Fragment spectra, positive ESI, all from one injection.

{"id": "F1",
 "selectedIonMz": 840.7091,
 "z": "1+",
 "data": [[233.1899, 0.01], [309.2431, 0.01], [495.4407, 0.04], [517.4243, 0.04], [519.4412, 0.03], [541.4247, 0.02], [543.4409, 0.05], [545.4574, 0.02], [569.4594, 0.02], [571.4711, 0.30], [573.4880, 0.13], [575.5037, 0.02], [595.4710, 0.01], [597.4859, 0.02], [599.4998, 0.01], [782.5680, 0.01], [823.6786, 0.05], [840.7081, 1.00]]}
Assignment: Level 3: TG 50:6 | C53H90O6 | [M+NH4]+. Eluted at 9.7 min.
Annotated peaks: 840.7081 C53H94NO6+ (precursor) | 823.6786 C53H91O6+ (loss of NH3) | 597.4859 C39H65O4+ | 575.5037 C37H67O4+ | 573.4880 C37H65O4+ | 571.4711 C37H63O4+ | 545.4574 C35H61O4+ | 543.4409 C35H59O4+ | 541.4247 C35H57O4+ | 519.4412 C33H59O4+ | 517.4243 C33H57O4+ | 495.4407 C31H59O4+ | 309.2431 C19H33O3+

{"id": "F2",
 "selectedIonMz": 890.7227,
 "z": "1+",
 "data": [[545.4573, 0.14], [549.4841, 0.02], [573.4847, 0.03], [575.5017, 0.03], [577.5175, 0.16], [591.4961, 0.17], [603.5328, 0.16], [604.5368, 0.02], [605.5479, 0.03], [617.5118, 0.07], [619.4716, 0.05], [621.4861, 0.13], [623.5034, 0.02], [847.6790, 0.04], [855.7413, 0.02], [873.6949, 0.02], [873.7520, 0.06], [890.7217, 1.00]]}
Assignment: triacylglycerol; TG 54:9; C57H92O6; [M+NH4]+. Eluted at 9.8 min.
Annotated peaks: 890.7217 C57H96NO6+ (precursor) | 873.6949 C57H93O6+ (loss of NH3) | 847.6790 C55H91O6+ (loss of C2H5N) | 623.5034 C41H67O4+ | 621.4861 C41H65O4+ | 619.4716 C41H63O4+ | 617.5118 C39H69O5+ | 605.5479 C39H73O4+ | 603.5328 C39H71O4+ | 591.4961 C37H67O5+ | 577.5175 C37H69O4+ | 575.5017 C37H67O4+ | 573.4847 C37H65O4+ | 549.4841 C35H65O4+ | 545.4573 C35H61O4+

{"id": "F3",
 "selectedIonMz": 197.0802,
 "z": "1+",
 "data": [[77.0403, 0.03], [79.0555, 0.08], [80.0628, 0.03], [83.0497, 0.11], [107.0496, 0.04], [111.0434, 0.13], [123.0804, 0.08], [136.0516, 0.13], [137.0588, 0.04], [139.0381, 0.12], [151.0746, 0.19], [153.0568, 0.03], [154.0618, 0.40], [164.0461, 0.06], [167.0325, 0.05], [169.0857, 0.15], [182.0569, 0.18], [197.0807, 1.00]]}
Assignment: Ion C10H13O4+, likely [M+H]+ of C10H12O4; structure open. Confidence 0.94. Eluted at 10.0 min.
Annotated peaks: 197.0807 C10H13O4+ (precursor) | 182.0569 C9H10O4+• | 169.0857 C9H13O3+ (loss of CO) | 164.0461 C9H8O3+• | 154.0618 C8H10O3+• | 151.0746 C9H11O2+ (loss of CH2O2) | 139.0381 C7H7O3+ (loss of C3H6O) | 137.0588 C8H9O2+ (loss of C2H4O2) | 136.0516 C8H8O2+• | 123.0804 C8H11O+ (loss of C2H2O3) | 111.0434 C6H7O2+ (loss of C4H6O2) | 107.0496 C7H7O+ (loss of C3H6O3) | 83.0497 C5H7O+
Candidates for C10H12O4 [M+H]+, with the chance of each: 2,6-dimethoxy-3,5-dimethylcyclohexa-2,5-diene-1,4-dione, COC1=C(C)C(=O)C(C)=C(OC)C1=O: 0.07 | Aurantiogliocladin, COC1=C(OC)C(=O)C(C)=C(C)C1=O: 0.05 | 4,5-dimethoxy-3,6-dimethylcyclohexa-3,5-diene-1,2-dione, COC1=C(C)C(=O)C(=O)C(C)=C1OC: 0.04 | something else: 0.84

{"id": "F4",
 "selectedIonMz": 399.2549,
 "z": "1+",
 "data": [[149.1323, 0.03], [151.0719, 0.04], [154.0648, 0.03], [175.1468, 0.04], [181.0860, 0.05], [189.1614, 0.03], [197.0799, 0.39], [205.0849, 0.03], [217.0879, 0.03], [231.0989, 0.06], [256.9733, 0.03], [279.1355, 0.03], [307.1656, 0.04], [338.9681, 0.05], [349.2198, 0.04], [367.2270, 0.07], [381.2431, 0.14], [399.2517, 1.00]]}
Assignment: Composition C25H35O4+; not identified further. Confidence 0.98. Eluted at 10.0 min.
Annotated peaks: 399.2517 C25H35O4+ (precursor) | 381.2431 C25H33O3+ (loss of H2O) | 367.2270 C24H31O3+ (loss of CH4O) | 205.0849 C12H13O3+ | 197.0799 C10H13O4+ | 181.0860 C10H13O3+ | 175.1468 C13H19+ | 149.1323 C11H17+
Candidates for C25H34O4 [M+H]+, with the chance of each: COC1=C(OC)C(=O)C(CCCCCCCCCCc2ccccc2)=C(C)C1=O: 0.47 | something else: 0.53

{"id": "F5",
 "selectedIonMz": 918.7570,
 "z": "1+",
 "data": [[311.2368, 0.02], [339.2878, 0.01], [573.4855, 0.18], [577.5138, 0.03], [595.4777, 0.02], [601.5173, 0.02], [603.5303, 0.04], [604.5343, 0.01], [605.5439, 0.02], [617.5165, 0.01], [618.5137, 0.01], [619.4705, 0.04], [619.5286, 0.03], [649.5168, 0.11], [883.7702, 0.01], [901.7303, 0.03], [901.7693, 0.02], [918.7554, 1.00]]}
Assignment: [M+NH4]+ of TG 56:9, C59H96O6 (rule-based lipid annotation). Eluted at 10.0 min.
Annotated peaks: 918.7554 C59H100NO6+ (precursor) | 901.7303 C59H97O6+ (loss of NH3) | 649.5168 C43H69O4+ | 619.5286 C39H71O5+ | 619.4705 C41H63O4+ | 603.5303 C39H71O4+ | 601.5173 C39H69O4+ | 573.4855 C37H65O4+ | 339.2878 C21H39O3+ | 311.2368 C22H31O+

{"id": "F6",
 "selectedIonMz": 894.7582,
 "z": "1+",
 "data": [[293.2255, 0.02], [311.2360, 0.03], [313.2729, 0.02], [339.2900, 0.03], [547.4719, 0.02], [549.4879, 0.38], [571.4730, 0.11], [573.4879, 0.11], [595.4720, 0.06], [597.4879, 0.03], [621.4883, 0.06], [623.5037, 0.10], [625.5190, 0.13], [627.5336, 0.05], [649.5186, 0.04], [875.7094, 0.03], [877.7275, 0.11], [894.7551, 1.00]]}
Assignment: [M+NH4]+ of TG 54:7, C57H96O6 (rule-based lipid annotation). Eluted at 10.1 min.
Annotated peaks: 894.7551 C57H100NO6+ (precursor) | 877.7275 C57H97O6+ (loss of NH3) | 649.5186 C43H69O4+ | 627.5336 C41H71O4+ | 625.5190 C41H69O4+ | 623.5037 C41H67O4+ | 621.4883 C41H65O4+ | 597.4879 C39H65O4+ | 595.4720 C39H63O4+ | 573.4879 C37H65O4+ | 571.4730 C37H63O4+ | 549.4879 C35H65O4+ | 547.4719 C35H63O4+ | 339.2900 C21H39O3+ | 313.2729 C19H37O3+ | 311.2360 C22H31O+ | 293.2255 C22H29+

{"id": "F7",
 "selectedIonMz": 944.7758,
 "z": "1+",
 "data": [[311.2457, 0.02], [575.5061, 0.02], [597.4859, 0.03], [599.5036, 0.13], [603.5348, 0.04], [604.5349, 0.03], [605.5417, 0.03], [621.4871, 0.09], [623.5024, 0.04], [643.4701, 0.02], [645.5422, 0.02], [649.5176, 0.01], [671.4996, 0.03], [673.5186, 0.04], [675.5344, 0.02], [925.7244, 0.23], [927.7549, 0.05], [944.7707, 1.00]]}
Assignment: Level 3: TG 58:10 | C61H98O6 | [M+NH4]+. Eluted at 10.1 min.
Annotated peaks: 944.7707 C61H102NO6+ (precursor) | 675.5344 C45H71O4+ | 673.5186 C45H69O4+ | 671.4996 C45H67O4+ | 649.5176 C43H69O4+ | 645.5422 C41H73O5+ | 643.4701 C43H63O4+ | 623.5024 C41H67O4+ | 621.4871 C41H65O4+ | 603.5348 C39H71O4+ | 599.5036 C39H67O4+ | 597.4859 C39H65O4+

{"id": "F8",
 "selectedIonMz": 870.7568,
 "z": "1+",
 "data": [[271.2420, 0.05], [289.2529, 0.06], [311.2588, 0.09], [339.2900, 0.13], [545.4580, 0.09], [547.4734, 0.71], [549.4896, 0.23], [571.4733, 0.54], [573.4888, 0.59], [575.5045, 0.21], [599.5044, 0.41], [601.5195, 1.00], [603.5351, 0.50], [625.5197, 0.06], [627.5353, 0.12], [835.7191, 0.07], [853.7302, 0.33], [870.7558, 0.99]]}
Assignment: Composition C55H100NO6+; not identified further. Class: Glycerolipids. Confidence 0.99. Eluted at 10.1 min.
Annotated peaks: 870.7558 C55H100NO6+ (precursor) | 853.7302 C55H97O6+ (loss of NH3) | 835.7191 C55H95O5+ (loss of H2O + NH3) | 627.5353 C41H71O4+ | 625.5197 C41H69O4+ | 603.5351 C39H71O4+ | 601.5195 C39H69O4+ | 599.5044 C39H67O4+ | 575.5045 C37H67O4+ | 573.4888 C37H65O4+ | 571.4733 C37H63O4+ | 547.4734 C35H63O4+ | 545.4580 C35H61O4+ | 339.2900 C21H39O3+ | 311.2588 C19H35O3+ | 289.2529 C20H33O+ | 271.2420 C20H31+

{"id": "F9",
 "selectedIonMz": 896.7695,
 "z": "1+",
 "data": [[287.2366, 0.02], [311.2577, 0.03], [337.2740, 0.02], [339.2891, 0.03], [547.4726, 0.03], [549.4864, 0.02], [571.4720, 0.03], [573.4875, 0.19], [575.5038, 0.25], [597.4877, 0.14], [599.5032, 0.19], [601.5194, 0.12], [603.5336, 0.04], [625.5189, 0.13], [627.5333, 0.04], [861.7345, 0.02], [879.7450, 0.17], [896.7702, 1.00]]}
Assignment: triacylglycerol; TG 54:6; C57H98O6; [M+NH4]+. Eluted at 10.1 min.
Annotated peaks: 896.7702 C57H102NO6+ (precursor) | 879.7450 C57H99O6+ (loss of NH3) | 861.7345 C57H97O5+ (loss of H2O + NH3) | 627.5333 C41H71O4+ | 625.5189 C41H69O4+ | 603.5336 C39H71O4+ | 601.5194 C39H69O4+ | 599.5032 C39H67O4+ | 597.4877 C39H65O4+ | 575.5038 C37H67O4+ | 573.4875 C37H65O4+ | 571.4720 C37H63O4+ | 549.4864 C35H65O4+ | 547.4726 C35H63O4+ | 339.2891 C21H39O3+ | 337.2740 C21H37O3+ | 311.2577 C19H35O3+ | 287.2366 C20H31O+

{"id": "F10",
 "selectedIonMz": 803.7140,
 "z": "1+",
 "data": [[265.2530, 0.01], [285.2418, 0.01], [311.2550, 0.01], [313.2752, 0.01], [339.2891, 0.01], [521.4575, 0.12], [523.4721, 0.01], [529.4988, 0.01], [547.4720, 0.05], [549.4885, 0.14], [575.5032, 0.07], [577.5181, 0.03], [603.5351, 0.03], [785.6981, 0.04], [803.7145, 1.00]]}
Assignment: Tentative composition C51H95O6+. Eluted at 10.1 min.
Annotated peaks: 803.7145 C51H95O6+ (precursor) | 785.6981 C51H93O5+ (loss of H2O) | 603.5351 C39H71O4+ | 577.5181 C37H69O4+ | 575.5032 C37H67O4+ | 549.4885 C35H65O4+ | 547.4720 C35H63O4+ | 529.4988 C36H65O2+ | 523.4721 C33H63O4+ | 521.4575 C33H61O4+ | 339.2891 C21H39O3+ | 313.2752 C19H37O3+ | 285.2418 C17H33O3+ | 265.2530 C18H33O+

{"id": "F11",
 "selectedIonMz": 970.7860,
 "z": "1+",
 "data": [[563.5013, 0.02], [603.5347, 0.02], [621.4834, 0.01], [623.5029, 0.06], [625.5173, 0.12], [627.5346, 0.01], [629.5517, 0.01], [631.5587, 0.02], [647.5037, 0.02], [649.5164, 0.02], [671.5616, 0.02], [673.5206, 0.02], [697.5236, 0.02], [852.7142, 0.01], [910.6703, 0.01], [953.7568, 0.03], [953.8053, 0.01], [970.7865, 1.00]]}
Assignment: [M+NH4]+ of TG 60:11, C63H100O6 (rule-based lipid annotation). Eluted at 10.2 min.
Annotated peaks: 970.7865 C63H104NO6+ (precursor) | 953.7568 C63H101O6+ (loss of NH3) | 697.5236 C43H71NO6+• | 673.5206 C45H69O4+ | 671.5616 C43H75O5+ | 649.5164 C43H69O4+ | 647.5037 C43H67O4+ | 629.5517 C41H73O4+ | 627.5346 C41H71O4+ | 625.5173 C41H69O4+ | 623.5029 C41H67O4+ | 621.4834 C41H65O4+ | 603.5347 C39H71O4+ | 563.5013 C36H67O4+

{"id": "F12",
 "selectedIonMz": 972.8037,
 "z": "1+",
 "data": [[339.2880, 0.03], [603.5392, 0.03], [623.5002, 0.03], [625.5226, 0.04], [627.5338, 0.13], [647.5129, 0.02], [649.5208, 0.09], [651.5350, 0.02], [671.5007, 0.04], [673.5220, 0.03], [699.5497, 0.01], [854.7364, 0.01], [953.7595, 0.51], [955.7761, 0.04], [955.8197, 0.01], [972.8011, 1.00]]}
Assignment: triacylglycerol; TG 60:10; C63H102O6; [M+NH4]+. Sum composition; the individual chains are not resolved. Eluted at 10.3 min.
Annotated peaks: 972.8011 C63H106NO6+ (precursor) | 955.7761 C63H103O6+ (loss of NH3) | 673.5220 C45H69O4+ | 671.5007 C45H67O4+ | 651.5350 C43H71O4+ | 649.5208 C43H69O4+ | 627.5338 C41H71O4+ | 623.5002 C41H67O4+ | 339.2880 C21H39O3+

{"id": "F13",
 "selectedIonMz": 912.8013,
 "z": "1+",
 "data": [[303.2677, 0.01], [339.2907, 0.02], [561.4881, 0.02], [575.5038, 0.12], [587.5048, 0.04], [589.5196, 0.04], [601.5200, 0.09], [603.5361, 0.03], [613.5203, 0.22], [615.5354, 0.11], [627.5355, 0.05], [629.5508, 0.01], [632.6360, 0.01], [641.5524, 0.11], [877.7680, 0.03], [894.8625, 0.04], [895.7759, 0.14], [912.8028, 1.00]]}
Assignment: triacylglycerol; TG 55:5; C58H102O6; [M+NH4]+. Sum composition; the individual chains are not resolved. Eluted at 10.4 min.
Annotated peaks: 912.8028 C58H106NO6+ (precursor) | 895.7759 C58H103O6+ (loss of NH3) | 877.7680 C58H101O5+ (loss of H2O + NH3) | 641.5524 C42H73O4+ | 632.6360 C42H82NO2+ | 629.5508 C41H73O4+ | 627.5355 C41H71O4+ | 615.5354 C40H71O4+ | 613.5203 C40H69O4+ | 603.5361 C39H71O4+ | 601.5200 C39H69O4+ | 589.5196 C38H69O4+ | 587.5048 C38H67O4+ | 575.5038 C37H67O4+ | 561.4881 C36H65O4+ | 339.2907 C21H39O3+ | 303.2677 C21H35O+

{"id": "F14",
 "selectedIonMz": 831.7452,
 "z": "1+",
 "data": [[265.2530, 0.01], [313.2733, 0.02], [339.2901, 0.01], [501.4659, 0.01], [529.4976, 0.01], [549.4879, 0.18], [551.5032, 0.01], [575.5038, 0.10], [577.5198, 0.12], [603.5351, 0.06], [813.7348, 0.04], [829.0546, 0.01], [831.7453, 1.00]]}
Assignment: Ion C53H99O6+, likely [M+H]+ of C53H98O6; structure open. Confidence 0.95. Eluted at 10.4 min.
Annotated peaks: 831.7453 C53H99O6+ (precursor) | 813.7348 C53H97O5+ (loss of H2O) | 603.5351 C39H71O4+ | 577.5198 C37H69O4+ | 575.5038 C37H67O4+ | 551.5032 C35H67O4+ | 549.4879 C35H65O4+ | 501.4659 C34H61O2+ | 339.2901 C21H39O3+ | 313.2733 C19H37O3+ | 265.2530 C18H33O+

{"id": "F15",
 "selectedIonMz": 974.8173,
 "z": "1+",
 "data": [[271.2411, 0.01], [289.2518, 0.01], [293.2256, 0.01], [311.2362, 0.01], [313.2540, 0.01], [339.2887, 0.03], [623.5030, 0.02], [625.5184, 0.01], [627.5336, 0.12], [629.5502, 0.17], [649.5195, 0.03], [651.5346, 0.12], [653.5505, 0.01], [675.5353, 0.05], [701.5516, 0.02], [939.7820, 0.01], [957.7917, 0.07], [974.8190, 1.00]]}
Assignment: triacylglycerol; TG 60:9; C63H104O6; [M+NH4]+. Only the total of carbons and double bonds is known. Eluted at 10.4 min.
Annotated peaks: 974.8190 C63H108NO6+ (precursor) | 957.7917 C63H105O6+ (loss of NH3) | 701.5516 C47H73O4+ | 675.5353 C45H71O4+ | 653.5505 C43H73O4+ | 651.5346 C43H71O4+ | 649.5195 C43H69O4+ | 629.5502 C41H73O4+ | 627.5336 C41H71O4+ | 625.5184 C41H69O4+ | 623.5030 C41H67O4+ | 339.2887 C21H39O3+ | 313.2540 C22H33O+ | 311.2362 C22H31O+ | 271.2411 C20H31+

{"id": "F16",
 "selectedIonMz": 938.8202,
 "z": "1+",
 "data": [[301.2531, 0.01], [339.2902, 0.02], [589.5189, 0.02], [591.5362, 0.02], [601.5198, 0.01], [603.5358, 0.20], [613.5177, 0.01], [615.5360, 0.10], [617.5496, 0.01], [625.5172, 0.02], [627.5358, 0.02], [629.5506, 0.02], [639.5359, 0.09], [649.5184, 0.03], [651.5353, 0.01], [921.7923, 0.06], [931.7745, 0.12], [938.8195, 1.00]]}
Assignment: Lipid: TG 57:6 (C60H104O6, [M+NH4]+). Eluted at 10.5 min.
Annotated peaks: 938.8195 C60H108NO6+ (precursor) | 921.7923 C60H105O6+ (loss of NH3) | 651.5353 C43H71O4+ | 639.5359 C42H71O4+ | 629.5506 C41H73O4+ | 627.5358 C41H71O4+ | 625.5172 C41H69O4+ | 617.5496 C40H73O4+ | 615.5360 C40H71O4+ | 613.5177 C40H69O4+ | 603.5358 C39H71O4+ | 601.5198 C39H69O4+ | 589.5189 C38H69O4+ | 339.2902 C21H39O3+ | 301.2531 C21H33O+

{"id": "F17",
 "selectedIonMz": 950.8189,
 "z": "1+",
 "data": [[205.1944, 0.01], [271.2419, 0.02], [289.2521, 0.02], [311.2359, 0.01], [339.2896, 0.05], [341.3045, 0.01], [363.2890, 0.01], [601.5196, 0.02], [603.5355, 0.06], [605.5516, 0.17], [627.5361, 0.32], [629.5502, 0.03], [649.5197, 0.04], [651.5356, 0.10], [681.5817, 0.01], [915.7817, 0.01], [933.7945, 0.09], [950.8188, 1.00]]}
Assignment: [M+NH4]+ of TG 58:7, C61H104O6 (rule-based lipid annotation). Eluted at 10.5 min.
Annotated peaks: 950.8188 C61H108NO6+ (precursor) | 933.7945 C61H105O6+ (loss of NH3) | 651.5356 C43H71O4+ | 649.5197 C43H69O4+ | 629.5502 C41H73O4+ | 627.5361 C41H71O4+ | 605.5516 C39H73O4+ | 603.5355 C39H71O4+ | 601.5196 C39H69O4+ | 339.2896 C21H39O3+ | 289.2521 C20H33O+ | 271.2419 C20H31+

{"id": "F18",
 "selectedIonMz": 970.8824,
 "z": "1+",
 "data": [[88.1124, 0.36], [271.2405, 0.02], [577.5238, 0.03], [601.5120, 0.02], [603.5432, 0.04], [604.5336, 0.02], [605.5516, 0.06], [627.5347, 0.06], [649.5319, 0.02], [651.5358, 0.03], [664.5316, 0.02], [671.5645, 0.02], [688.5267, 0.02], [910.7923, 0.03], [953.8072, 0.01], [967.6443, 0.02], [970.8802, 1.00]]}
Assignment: Composition C62H116NO6+; not identified further. Confidence 1.00. Eluted at 10.5 min.
Annotated peaks: 970.8802 C62H116NO6+ (precursor) | 627.5347 C41H71O4+ | 605.5516 C39H73O4+ | 271.2405 C20H31+

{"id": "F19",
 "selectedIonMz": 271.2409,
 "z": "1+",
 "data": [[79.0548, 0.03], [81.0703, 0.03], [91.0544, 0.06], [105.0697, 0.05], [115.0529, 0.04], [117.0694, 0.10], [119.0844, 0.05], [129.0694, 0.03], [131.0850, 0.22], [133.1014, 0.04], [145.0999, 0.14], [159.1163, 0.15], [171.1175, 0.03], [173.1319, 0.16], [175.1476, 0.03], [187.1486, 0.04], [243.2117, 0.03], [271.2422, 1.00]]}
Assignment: Composition C20H31+; not identified further. Confidence 1.00. Eluted at 10.5 min.
Annotated peaks: 271.2422 C20H31+ (precursor) | 243.2117 C18H27+ (loss of C2H4) | 187.1486 C14H19+ (loss of C6H12) | 175.1476 C13H19+ (loss of C7H12) | 173.1319 C13H17+ (loss of C7H14) | 171.1175 C13H15+ | 159.1163 C12H15+ | 133.1014 C10H13+ | 131.0850 C10H11+ | 129.0694 C10H9+ | 119.0844 C9H11+ | 117.0694 C9H9+ | 105.0697 C8H9+ | 91.0544 C7H7+ | 81.0703 C6H9+ | 79.0548 C6H7+

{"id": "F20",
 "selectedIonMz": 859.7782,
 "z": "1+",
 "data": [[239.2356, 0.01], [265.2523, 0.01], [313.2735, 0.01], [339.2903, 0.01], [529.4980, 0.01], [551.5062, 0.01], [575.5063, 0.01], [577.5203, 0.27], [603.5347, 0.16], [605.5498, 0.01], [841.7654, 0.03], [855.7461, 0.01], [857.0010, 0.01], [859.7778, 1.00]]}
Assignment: Ion C55H103O6+, likely [M+H]+ of C55H102O6; structure open. Confidence 0.98. Eluted at 10.6 min.
Annotated peaks: 859.7778 C55H103O6+ (precursor) | 841.7654 C55H101O5+ (loss of H2O) | 603.5347 C39H71O4+ | 577.5203 C37H69O4+ | 529.4980 C36H65O2+ | 313.2735 C19H37O3+

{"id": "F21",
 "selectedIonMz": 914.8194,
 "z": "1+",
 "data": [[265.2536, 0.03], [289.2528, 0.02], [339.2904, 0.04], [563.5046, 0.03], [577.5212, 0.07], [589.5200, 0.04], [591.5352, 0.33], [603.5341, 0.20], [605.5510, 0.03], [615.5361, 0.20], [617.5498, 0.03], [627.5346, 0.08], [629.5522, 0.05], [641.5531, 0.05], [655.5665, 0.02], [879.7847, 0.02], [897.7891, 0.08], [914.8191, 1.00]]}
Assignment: [M+NH4]+ of TG 55:4, C58H104O6 (rule-based lipid annotation). Eluted at 10.6 min.
Annotated peaks: 914.8191 C58H108NO6+ (precursor) | 897.7891 C58H105O6+ (loss of NH3) | 655.5665 C43H75O4+ | 641.5531 C42H73O4+ | 629.5522 C41H73O4+ | 627.5346 C41H71O4+ | 617.5498 C40H73O4+ | 615.5361 C40H71O4+ | 605.5510 C39H73O4+ | 603.5341 C39H71O4+ | 591.5352 C38H71O4+ | 589.5200 C38H69O4+ | 577.5212 C37H69O4+ | 563.5046 C36H67O4+ | 339.2904 C21H39O3+ | 289.2528 C20H33O+ | 265.2536 C18H33O+

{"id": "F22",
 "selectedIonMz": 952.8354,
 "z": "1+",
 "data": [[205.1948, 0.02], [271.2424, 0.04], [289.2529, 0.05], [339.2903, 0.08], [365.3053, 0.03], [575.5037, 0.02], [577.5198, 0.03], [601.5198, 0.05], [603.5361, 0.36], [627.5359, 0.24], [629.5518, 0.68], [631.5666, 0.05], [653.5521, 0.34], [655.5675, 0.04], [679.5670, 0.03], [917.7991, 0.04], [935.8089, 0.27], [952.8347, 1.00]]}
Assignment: [M+NH4]+ of TG 58:6, C61H106O6 (rule-based lipid annotation). Eluted at 10.6 min.
Annotated peaks: 952.8347 C61H110NO6+ (precursor) | 935.8089 C61H107O6+ (loss of NH3) | 917.7991 C61H105O5+ (loss of H2O + NH3) | 679.5670 C45H75O4+ | 655.5675 C43H75O4+ | 653.5521 C43H73O4+ | 631.5666 C41H75O4+ | 629.5518 C41H73O4+ | 627.5359 C41H71O4+ | 603.5361 C39H71O4+ | 601.5198 C39H69O4+ | 365.3053 C23H41O3+ | 339.2903 C21H39O3+ | 289.2529 C20H33O+ | 271.2424 C20H31+

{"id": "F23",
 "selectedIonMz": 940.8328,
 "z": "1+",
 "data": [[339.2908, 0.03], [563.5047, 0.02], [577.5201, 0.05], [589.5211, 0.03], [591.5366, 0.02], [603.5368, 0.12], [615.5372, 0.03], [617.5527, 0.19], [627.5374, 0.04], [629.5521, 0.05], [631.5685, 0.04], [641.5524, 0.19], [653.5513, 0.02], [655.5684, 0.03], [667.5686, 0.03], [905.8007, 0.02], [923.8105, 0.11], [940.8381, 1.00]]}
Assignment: Lipid: TG 57:5 (C60H106O6, [M+NH4]+). Eluted at 10.7 min.
Annotated peaks: 940.8381 C60H110NO6+ (precursor) | 923.8105 C60H107O6+ (loss of NH3) | 667.5686 C44H75O4+ | 655.5684 C43H75O4+ | 653.5513 C43H73O4+ | 641.5524 C42H73O4+ | 631.5685 C41H75O4+ | 629.5521 C41H73O4+ | 627.5374 C41H71O4+ | 617.5527 C40H73O4+ | 615.5372 C40H71O4+ | 603.5368 C39H71O4+ | 589.5211 C38H69O4+ | 577.5201 C37H69O4+ | 563.5047 C36H67O4+

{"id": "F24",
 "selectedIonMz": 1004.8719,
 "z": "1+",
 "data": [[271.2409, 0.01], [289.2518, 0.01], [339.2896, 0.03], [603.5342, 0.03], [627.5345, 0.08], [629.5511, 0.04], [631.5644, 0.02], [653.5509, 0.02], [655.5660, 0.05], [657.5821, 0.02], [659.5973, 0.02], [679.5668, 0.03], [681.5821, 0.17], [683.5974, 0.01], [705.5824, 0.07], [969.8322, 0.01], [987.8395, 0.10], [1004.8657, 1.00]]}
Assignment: Tentative composition C65H114NO6+. Eluted at 10.7 min.
Annotated peaks: 1004.8657 C65H114NO6+ (precursor) | 987.8395 C65H111O6+ (loss of NH3) | 705.5824 C47H77O4+ | 683.5974 C45H79O4+ | 681.5821 C45H77O4+ | 679.5668 C45H75O4+ | 659.5973 C43H79O4+ | 657.5821 C43H77O4+ | 655.5660 C43H75O4+ | 653.5509 C43H73O4+ | 631.5644 C41H75O4+ | 629.5511 C41H73O4+ | 627.5345 C41H71O4+ | 603.5342 C39H71O4+ | 339.2896 C21H39O3+ | 289.2518 C20H33O+ | 271.2409 C20H31+

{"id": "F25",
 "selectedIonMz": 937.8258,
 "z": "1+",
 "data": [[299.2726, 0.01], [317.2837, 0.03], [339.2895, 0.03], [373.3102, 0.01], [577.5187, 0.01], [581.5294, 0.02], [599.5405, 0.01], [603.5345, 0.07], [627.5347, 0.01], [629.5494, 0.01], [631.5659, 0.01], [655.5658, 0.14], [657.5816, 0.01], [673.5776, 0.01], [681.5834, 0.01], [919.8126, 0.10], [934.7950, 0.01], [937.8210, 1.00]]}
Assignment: Ion C61H109O6+, likely [M+H]+ of C61H108O6; structure open. Confidence 0.94. Eluted at 10.7 min.
Annotated peaks: 937.8210 C61H109O6+ (precursor) | 919.8126 C61H107O5+ (loss of H2O) | 681.5834 C45H77O4+ | 673.5776 C43H77O5+ | 657.5816 C43H77O4+ | 655.5658 C43H75O4+ | 631.5659 C41H75O4+ | 629.5494 C41H73O4+ | 627.5347 C41H71O4+ | 603.5345 C39H71O4+ | 599.5405 C40H71O3+ | 581.5294 C40H69O2+ | 577.5187 C37H69O4+ | 373.3102 C25H41O2+ | 339.2895 C21H39O3+ | 317.2837 C22H37O+ | 299.2726 C22H35+

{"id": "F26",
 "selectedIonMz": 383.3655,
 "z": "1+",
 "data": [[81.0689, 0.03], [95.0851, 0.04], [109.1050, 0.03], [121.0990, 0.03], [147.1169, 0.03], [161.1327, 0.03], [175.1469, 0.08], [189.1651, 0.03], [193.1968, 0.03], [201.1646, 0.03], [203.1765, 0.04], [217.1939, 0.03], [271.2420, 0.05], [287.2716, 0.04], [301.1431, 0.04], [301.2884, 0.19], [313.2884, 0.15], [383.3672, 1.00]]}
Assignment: Composition C28H47+; not identified further. Confidence 0.95. Eluted at 10.8 min.
Annotated peaks: 383.3672 C28H47+ (precursor) | 313.2884 C23H37+ (loss of C5H10) | 301.2884 C22H37+ (loss of C6H10) | 287.2716 C21H35+ (loss of C7H12) | 271.2420 C20H31+ | 217.1939 C16H25+ | 201.1646 C15H21+ | 175.1469 C13H19+ | 161.1327 C12H17+ | 147.1169 C11H15+ | 95.0851 C7H11+ | 81.0689 C6H9+

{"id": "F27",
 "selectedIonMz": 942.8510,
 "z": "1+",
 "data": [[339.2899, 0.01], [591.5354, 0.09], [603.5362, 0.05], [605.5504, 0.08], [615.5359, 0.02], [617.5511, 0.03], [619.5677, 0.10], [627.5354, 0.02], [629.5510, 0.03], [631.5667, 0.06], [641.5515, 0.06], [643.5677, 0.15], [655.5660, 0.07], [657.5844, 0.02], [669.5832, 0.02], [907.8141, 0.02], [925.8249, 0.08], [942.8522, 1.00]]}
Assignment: triacylglycerol; TG 57:4; C60H108O6; [M+NH4]+. Sum composition; the individual chains are not resolved. Eluted at 10.8 min.
Annotated peaks: 942.8522 C60H112NO6+ (precursor) | 925.8249 C60H109O6+ (loss of NH3) | 907.8141 C60H107O5+ (loss of H2O + NH3) | 669.5832 C44H77O4+ | 657.5844 C43H77O4+ | 655.5660 C43H75O4+ | 643.5677 C42H75O4+ | 641.5515 C42H73O4+ | 631.5667 C41H75O4+ | 629.5510 C41H73O4+ | 627.5354 C41H71O4+ | 619.5677 C40H75O4+ | 617.5511 C40H73O4+ | 615.5359 C40H71O4+ | 605.5504 C39H73O4+ | 603.5362 C39H71O4+ | 591.5354 C38H71O4+ | 339.2899 C21H39O3+

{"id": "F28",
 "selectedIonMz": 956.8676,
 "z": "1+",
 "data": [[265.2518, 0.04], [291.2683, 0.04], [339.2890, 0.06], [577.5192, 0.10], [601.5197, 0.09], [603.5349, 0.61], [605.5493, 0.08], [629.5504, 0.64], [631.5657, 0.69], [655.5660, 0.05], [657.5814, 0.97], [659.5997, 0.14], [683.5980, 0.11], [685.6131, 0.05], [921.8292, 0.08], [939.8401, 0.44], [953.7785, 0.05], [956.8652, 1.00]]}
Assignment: triacylglycerol; TG 58:4; C61H110O6; [M+NH4]+. Eluted at 10.9 min.
Annotated peaks: 956.8652 C61H114NO6+ (precursor) | 939.8401 C61H111O6+ (loss of NH3) | 921.8292 C61H109O5+ (loss of H2O + NH3) | 685.6131 C45H81O4+ | 683.5980 C45H79O4+ | 659.5997 C43H79O4+ | 657.5814 C43H77O4+ | 655.5660 C43H75O4+ | 631.5657 C41H75O4+ | 629.5504 C41H73O4+ | 605.5493 C39H73O4+ | 603.5349 C39H71O4+ | 601.5197 C39H69O4+ | 577.5192 C37H69O4+ | 339.2890 C21H39O3+ | 265.2518 C18H33O+

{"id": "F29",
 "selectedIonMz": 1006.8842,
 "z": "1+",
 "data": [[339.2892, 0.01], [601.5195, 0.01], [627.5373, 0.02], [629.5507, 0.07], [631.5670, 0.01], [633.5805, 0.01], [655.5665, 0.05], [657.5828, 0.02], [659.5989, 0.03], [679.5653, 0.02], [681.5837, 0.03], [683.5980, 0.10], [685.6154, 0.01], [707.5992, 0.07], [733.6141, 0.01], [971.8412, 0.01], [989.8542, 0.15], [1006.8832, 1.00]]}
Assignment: Level 3: TG 62:7 | C65H112O6 | [M+NH4]+. Eluted at 10.9 min.
Annotated peaks: 1006.8832 C65H116NO6+ (precursor) | 989.8542 C65H113O6+ (loss of NH3) | 971.8412 C65H111O5+ (loss of H2O + NH3) | 733.6141 C49H81O4+ | 707.5992 C47H79O4+ | 683.5980 C45H79O4+ | 681.5837 C45H77O4+ | 679.5653 C45H75O4+ | 657.5828 C43H77O4+ | 655.5665 C43H75O4+ | 633.5805 C41H77O4+ | 631.5670 C41H75O4+ | 629.5507 C41H73O4+ | 627.5373 C41H71O4+ | 601.5195 C39H69O4+ | 339.2892 C21H39O3+

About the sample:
Method: QTOF positive mode
Run type: pooled QC
Study: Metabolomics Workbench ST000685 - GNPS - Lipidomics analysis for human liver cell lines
